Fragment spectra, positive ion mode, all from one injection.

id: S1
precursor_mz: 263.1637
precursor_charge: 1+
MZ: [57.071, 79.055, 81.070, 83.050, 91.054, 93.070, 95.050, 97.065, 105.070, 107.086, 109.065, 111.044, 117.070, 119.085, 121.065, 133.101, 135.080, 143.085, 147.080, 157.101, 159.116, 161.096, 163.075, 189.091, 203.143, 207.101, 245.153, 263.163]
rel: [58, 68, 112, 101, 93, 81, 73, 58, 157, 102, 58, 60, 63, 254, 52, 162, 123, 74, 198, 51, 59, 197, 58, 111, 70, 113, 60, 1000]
ann: ["C4H9+", "C6H7+", "C6H9+", "C5H7O+", "C7H7+", "C7H9+", "C6H7O+", "C6H9O+", "C8H9+", "C8H11+", "C7H9O+", "C6H7O2+", "C9H9+", "C9H11+", "C8H9O+", "C10H13+", "C9H11O+", "C11H11+", "C10H11O+", "C12H13+", "C12H15+", "C11H13O+", "C10H11O2+", "C12H13O2+ loss of C4H10O", "C14H19O+ loss of C2H4O2", "C12H15O3+ loss of C4H8", "C16H21O2+ loss of H2O", "C16H23O3+ precursor"]
Assignment: The ion is C16H23O3+. Collision energy 27.5.

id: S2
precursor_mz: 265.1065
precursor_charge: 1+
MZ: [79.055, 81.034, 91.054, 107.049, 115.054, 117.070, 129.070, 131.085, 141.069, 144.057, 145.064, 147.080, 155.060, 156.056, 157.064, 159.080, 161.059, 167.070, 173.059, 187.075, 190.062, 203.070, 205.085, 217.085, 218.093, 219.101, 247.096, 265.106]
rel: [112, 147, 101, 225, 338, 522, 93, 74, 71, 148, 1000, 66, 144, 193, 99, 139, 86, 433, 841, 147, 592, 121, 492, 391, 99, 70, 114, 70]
ann: ["C6H7+", "C5H5O+", "C7H7+", "C7H7O+", "C9H7+", "C9H9+", "C10H9+", "C10H11+", "C11H9+", "C10H8O+•", "C10H9O+", "C10H11O+", null, "C11H8O+•", "C11H9O+", "C11H11O+", "C10H9O2+", "C9H11O3+ loss of C5H6O2", "C11H9O2+ loss of C3H8O3", "C12H11O2+ loss of C2H6O3", "C11H10O3+•", "C12H11O3+ loss of C2H6O2", "C12H13O3+ loss of C2H4O2", "C13H13O3+ loss of CH4O2", null, "C13H15O3+ loss of CH2O2", "C14H15O4+ loss of H2O", "C14H17O5+ precursor"]
Assignment: The ion is C14H17O5+. Collision energy 27.5.

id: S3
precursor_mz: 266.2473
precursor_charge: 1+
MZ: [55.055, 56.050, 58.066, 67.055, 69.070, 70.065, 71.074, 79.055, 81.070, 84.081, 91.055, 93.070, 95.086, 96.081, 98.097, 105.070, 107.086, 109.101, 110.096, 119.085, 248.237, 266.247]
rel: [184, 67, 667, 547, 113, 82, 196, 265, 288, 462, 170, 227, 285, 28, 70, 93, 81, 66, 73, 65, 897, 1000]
ann: ["C4H7+", "C3H6N+", "C3H8N+", "C5H7+", "C5H9+", "C4H8N+", null, "C6H7+", "C6H9+", "C5H10N+", "C7H7+", "C7H9+", "C7H11+", null, "C6H12N+", "C8H9+", "C8H11+", "C8H13+", "C7H12N+", "C9H11+", "C17H30N+ loss of H2O", "C17H32NO+ precursor"]
Assignment: The ion is C17H32NO+. Collision energy 27.5.

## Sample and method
Study organism: Nerium oleander
Acquired on: Q Exactive
Title: Reference metabolome of Nerium oleander, several tissues, redundant spectra removed
